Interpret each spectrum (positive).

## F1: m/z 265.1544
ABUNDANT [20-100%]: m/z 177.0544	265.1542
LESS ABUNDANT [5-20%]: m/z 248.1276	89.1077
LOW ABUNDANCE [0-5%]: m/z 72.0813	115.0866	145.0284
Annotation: Level 2: Feruloylputrescine | C14H20N2O3 | [M+H]+ | C(CCCN)NC(=O)C=Cc1ccc(O)c(OC)c1. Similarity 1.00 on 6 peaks. Retention time: 2.8 min.
Peaks: 72.0813: C4H10N+ from *CCCCN; 89.1077: C4H13N2+ from *NCCCCN; 115.0866: C5H11N2O+ from *C(=O)NCCCCN; 145.0284: C9H5O2+; 177.0544: C10H9O3+ feruloyl acylium; 248.1276: C14H18NO3+ (NH3 lost); 265.1542: precursor

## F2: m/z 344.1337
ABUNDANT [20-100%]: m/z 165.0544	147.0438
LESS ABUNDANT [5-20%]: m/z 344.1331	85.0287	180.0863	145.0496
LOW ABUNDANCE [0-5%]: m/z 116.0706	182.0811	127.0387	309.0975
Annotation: C15H22NO8+; most likely C15H18O8 as [M+NH4]+. No structure assigned. Class: Organooxygen compounds. Confidence 0.99. Retention time: 3.1 min.
Peaks: 85.0287: C4H5O2+; 145.0496: C6H9O4+; 147.0438: C9H7O2+; 165.0544: C9H9O3+; 180.0863: C6H14NO5+; 344.1331: precursor
Possible structures for C15H18O8 [M+NH4]+ (probability): O=C(O)C=Cc1ccc(OC2OC(CO)C(O)C(O)C2O)cc1 (30%); Coumaroyl Hexoside, O=C(C=Cc1ccc(O)cc1)OC1OC(CO)C(O)C(O)C1O (8%); O=C(O)C=Cc1ccccc1OC1OC(CO)C(O)C(O)C1O (5%); none of these (57%)

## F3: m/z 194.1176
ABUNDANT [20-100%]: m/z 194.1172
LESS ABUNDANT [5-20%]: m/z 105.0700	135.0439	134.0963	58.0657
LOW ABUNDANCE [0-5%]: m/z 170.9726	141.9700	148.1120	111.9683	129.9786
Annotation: C11H16NO2+; most likely C11H15NO2 as [M+H]+. No structure assigned. Confidence 0.95. Retention time: 3.2 min.
Peaks: 58.0657: C3H8N+; 105.0700: C8H9+ (C3H7NO2 lost); 134.0963: C9H12N+ (C2H4O2 lost); 135.0439: C8H7O2+ (C3H9N lost); 148.1120: C10H14N+ (CH2O2 lost); 194.1172: precursor
Possible structures for C11H15NO2 [M+H]+ (probability): 3-(2-phenylethylamino)propanoic acid, O=C(O)CCNCCc1ccccc1 (34%); none of these (66%)

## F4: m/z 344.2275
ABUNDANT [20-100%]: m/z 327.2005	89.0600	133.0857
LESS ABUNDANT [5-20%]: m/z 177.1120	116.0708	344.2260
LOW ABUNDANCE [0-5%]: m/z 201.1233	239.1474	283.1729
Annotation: heptaethylene glycol, OCCOCCOCCOCCOCCOCCOCCO; C14H30O8, [M+NH4]+. No standard was run. Class: Organooxygen compounds. Confidence 0.93. Retention time: 3.6 min.
Peaks: 89.0600: C4H9O2+ from *CCOCCO; 133.0857: C6H13O3+ from *CCOCCOCCO; 177.1120: C8H17O4+ from *CCOCCOCCOCCO; 327.2005: C14H31O8+ (NH3 lost); 344.2260: precursor
Possible structures for C14H30O8 [M+NH4]+ (probability): heptaethylene glycol, OCCOCCOCCOCCOCCOCCOCCO (93%); none of these (7%)

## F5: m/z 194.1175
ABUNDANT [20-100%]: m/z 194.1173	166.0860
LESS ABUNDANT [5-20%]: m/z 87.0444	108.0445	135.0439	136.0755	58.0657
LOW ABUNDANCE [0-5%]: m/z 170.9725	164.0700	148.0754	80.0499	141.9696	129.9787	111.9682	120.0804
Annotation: Composition C11H16NO2+; not identified further. Confidence 0.98. Retention time: 4.4 min.
Peaks: 58.0657: C3H8N+; 80.0499: C5H6N+; 87.0444: C4H7O2+; 108.0445: C6H6NO+ (C5H10O lost); 135.0439: C8H7O2+ (C3H9N lost); 136.0755: C8H10NO+ (C3H6O lost); 148.0754: C9H10NO+ (C2H6O lost); 164.0700: C9H10NO2+ (C2H6 lost); 166.0860: C9H12NO2+ (C2H4 lost); 194.1173: precursor

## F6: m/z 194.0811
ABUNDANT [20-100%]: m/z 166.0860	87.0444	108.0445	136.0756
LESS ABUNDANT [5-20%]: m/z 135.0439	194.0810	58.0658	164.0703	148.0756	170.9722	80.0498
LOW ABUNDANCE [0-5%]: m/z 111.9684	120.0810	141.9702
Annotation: Composition C10H12NO3+; not identified further. Confidence 1.00. Retention time: 4.5 min.
Peaks: 58.0658: C3H8N+; 80.0498: C5H6N+; 87.0444: C4H7O2+; 108.0445: C6H6NO+ (C4H6O2 lost); 135.0439: C8H7O2+ (C2H5NO lost); 136.0756: C8H10NO+ (C2H2O2 lost); 148.0756: C9H10NO+ (CH2O2 lost); 164.0703: C9H10NO2+ (CH2O lost); 166.0860: C9H12NO2+ (CO lost); 194.0810: precursor
Possible structures (probability): 4-[2-formyl-5-(hydroxymethyl)pyrrol-1-yl]butanoic acid, O=Cc1ccc(CO)n1CCCC(=O)O as [M+H-H2O]+ (19%); CCC1C(=O)OCc2ccc(C=O)n21 as [M+H]+ (4%); none of these (77%)

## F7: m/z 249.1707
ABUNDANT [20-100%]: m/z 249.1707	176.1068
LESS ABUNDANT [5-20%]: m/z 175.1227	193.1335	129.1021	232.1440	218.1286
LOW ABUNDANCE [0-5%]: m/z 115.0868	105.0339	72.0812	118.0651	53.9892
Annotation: C13H21N4O+; most likely C13H20N4O as [M+H]+. No structure assigned. Class: Benzene and substituted derivatives. Confidence 0.94. Retention time: 4.5 min.
Peaks: 72.0812: C4H10N+; 105.0339: C7H5O+; 115.0868: C5H11N2O+; 118.0651: C8H8N+; 129.1021: C6H13N2O+; 175.1227: C11H15N2+ (C2H6N2O lost); 176.1068: C11H14NO+ (C2H7N3 lost); 193.1335: C11H17N2O+ (C2H4N2 lost); 218.1286: C12H16N3O+ (CH5N lost); 232.1440: C13H18N3O+ (NH3 lost); 249.1707: precursor

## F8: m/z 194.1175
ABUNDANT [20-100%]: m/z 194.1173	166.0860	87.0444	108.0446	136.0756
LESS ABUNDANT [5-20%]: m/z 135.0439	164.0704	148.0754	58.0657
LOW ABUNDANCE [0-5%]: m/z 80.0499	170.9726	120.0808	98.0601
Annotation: Composition C11H16NO2+; not identified further. Confidence 0.96. Retention time: 4.6 min.
Peaks: 58.0657: C3H8N+; 80.0499: C5H6N+; 87.0444: C4H7O2+; 108.0446: C6H6NO+ (C5H10O lost); 135.0439: C8H7O2+ (C3H9N lost); 136.0756: C8H10NO+ (C3H6O lost); 148.0754: C9H10NO+ (C2H6O lost); 164.0704: C9H10NO2+ (C2H6 lost); 166.0860: C9H12NO2+ (C2H4 lost); 194.1173: precursor
Possible structures for C11H15NO2 [M+H]+ (probability): 3-ethoxymethyl-5,6,7,8-tetrahydroindolizin-8-one, CCOCc1ccc2n1CCCC2=O (22%); CC(=O)CC(C)Nc1ccc(O)cc1 (6%); none of these (72%)

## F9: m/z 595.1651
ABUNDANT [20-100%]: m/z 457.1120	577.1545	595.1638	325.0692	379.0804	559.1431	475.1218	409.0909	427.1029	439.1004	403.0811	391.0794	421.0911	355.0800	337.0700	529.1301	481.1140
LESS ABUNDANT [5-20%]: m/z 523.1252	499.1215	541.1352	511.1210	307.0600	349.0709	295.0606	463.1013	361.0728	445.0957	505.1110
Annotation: Composition C27H31O15+; not identified further. Confidence 1.00. Retention time: 5.0 min.
Peaks: 295.0606: C17H11O5+; 307.0600: C18H11O5+; 337.0700: C19H13O6+; 355.0800: C19H15O7+; 427.1029: C22H19O9+; 457.1120: C23H21O10+; 463.1013: C25H19O9+; 475.1218: C23H23O11+; 481.1140: C25H21O10+; 505.1110: C27H21O10+ (H10O5 lost); 541.1352: C27H25O12+ (3 H2O lost); 559.1431: C27H27O13+ (2 H2O lost); 577.1545: C27H29O14+ (H2O lost); 595.1638: precursor

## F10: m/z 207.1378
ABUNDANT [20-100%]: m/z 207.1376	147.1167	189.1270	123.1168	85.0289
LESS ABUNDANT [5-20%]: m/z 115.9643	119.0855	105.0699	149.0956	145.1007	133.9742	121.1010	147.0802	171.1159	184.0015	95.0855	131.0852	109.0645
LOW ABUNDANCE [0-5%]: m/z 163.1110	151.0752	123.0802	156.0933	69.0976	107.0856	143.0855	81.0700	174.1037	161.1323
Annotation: Composition C13H19O2+; not identified further. Confidence 1.00. Retention time: 5.4 min.
Peaks: 81.0700: C6H9+; 85.0289: C4H5O2+; 95.0855: C7H11+; 105.0699: C8H9+; 107.0856: C8H11+; 109.0645: C7H9O+ (C6H10O lost); 119.0855: C9H11+ (C4H8O2 lost); 121.1010: C9H13+ (C4H6O2 lost); 123.0802: C8H11O+ (C5H8O lost); 123.1168: C9H15+ (C4H4O2 lost); 131.0852: C10H11+ (C3H8O2 lost); 143.0855: C11H11+ (C2H8O2 lost); 145.1007: C11H13+ (C2H6O2 lost); 147.0802: C10H11O+ (C3H8O lost); 147.1167: C11H15+ (C2H4O2 lost); 149.0956: C10H13O+ (C3H6O lost); 151.0752: C9H11O2+ (C4H8 lost); 156.0933: C12H12+•; 161.1323: C12H17+ (CH2O2 lost); 163.1110: C11H15O+ (C2H4O lost); 171.1159: C13H15+ (2 H2O lost); 174.1037: C12H14O+•; 189.1270: C13H17O+ (H2O lost); 207.1376: precursor

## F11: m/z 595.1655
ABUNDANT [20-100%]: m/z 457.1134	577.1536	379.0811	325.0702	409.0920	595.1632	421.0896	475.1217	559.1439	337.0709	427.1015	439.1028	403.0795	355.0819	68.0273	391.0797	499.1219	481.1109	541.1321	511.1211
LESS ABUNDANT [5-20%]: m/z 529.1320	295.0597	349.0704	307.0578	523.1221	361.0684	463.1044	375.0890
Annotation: [M+H]+, C27H30O15, O1C(CO)C(O)C(O)C(O)C1c1c(O)c(C2OC(CO)C(O)C(O)C2O)c2oc(-c3ccc(O)cc3)cc(=O)c2c1O, Vicenin 2 [level 2] The spectrum does not separate it from 5,7-dihydroxy-3-(4-hydroxyphenyl)-6,8-bis[3,4,5-trihydroxy-6-(hydroxymethyl)oxan-2-yl]chromen-4-one (O=c1c(-c2ccc(O)cc2)coc2c(C3OC(CO)C(O)C(O)C3O)c(O)c(C3OC(CO)C(O)C(O)C3O)c(O)c12). (Phenylpropanoids and polyketides / Flavonoids). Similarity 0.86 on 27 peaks. Retention time: 5.9 min.
Peaks: 295.0597: C17H11O5+; 325.0702: C18H13O6+; 337.0709: C19H13O6+; 355.0819: C19H15O7+; 427.1015: C22H19O9+; 457.1134: C23H21O10+; 475.1217: C23H23O11+; 499.1219: C25H23O11+ (C2H8O4 lost); 523.1221: C27H23O11+ (H8O4 lost); 529.1320: C26H25O12+ (CH6O3 lost); 541.1321: C27H25O12+ (3 H2O lost); 559.1439: C27H27O13+ (2 H2O lost); 577.1536: C27H29O14+ (H2O lost); 595.1632: precursor

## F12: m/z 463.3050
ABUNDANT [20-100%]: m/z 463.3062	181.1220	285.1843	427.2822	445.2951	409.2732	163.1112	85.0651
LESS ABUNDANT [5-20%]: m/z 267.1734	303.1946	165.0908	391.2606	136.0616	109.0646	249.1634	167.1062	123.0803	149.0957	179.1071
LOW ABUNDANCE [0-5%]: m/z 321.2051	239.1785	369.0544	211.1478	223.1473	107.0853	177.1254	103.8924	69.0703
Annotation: Composition C27H43O6+; not identified further. Possibly formed in the source. Confidence 1.00. Retention time: 7.3 min.
Peaks: 69.0703: C5H9+; 85.0651: C5H9O+; 107.0853: C8H11+; 109.0646: C7H9O+; 123.0803: C8H11O+; 149.0957: C10H13O+; 163.1112: C11H15O+; 165.0908: C10H13O2+; 167.1062: C10H15O2+; 179.1071: C11H15O2+; 181.1220: C11H17O2+; 211.1478: C16H19+; 223.1473: C17H19+; 239.1785: C18H23+; 249.1634: C19H21+; 285.1843: C19H25O2+; 303.1946: C19H27O3+; 321.2051: C19H29O4+; 409.2732: C27H37O3+ (3 H2O lost); 445.2951: C27H41O5+ (H2O lost); 463.3062: precursor

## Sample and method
Organism or sample type: Solanum
Instrument: Q Exactive Plus
Preparation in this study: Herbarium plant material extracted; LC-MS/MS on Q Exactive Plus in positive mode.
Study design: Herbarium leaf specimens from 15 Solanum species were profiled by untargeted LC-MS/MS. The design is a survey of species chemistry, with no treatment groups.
Material: herbarium plant specimen
Method: positive mode, Q Exactive Plus
Study: RFA Herbarium Solanum samples 2018
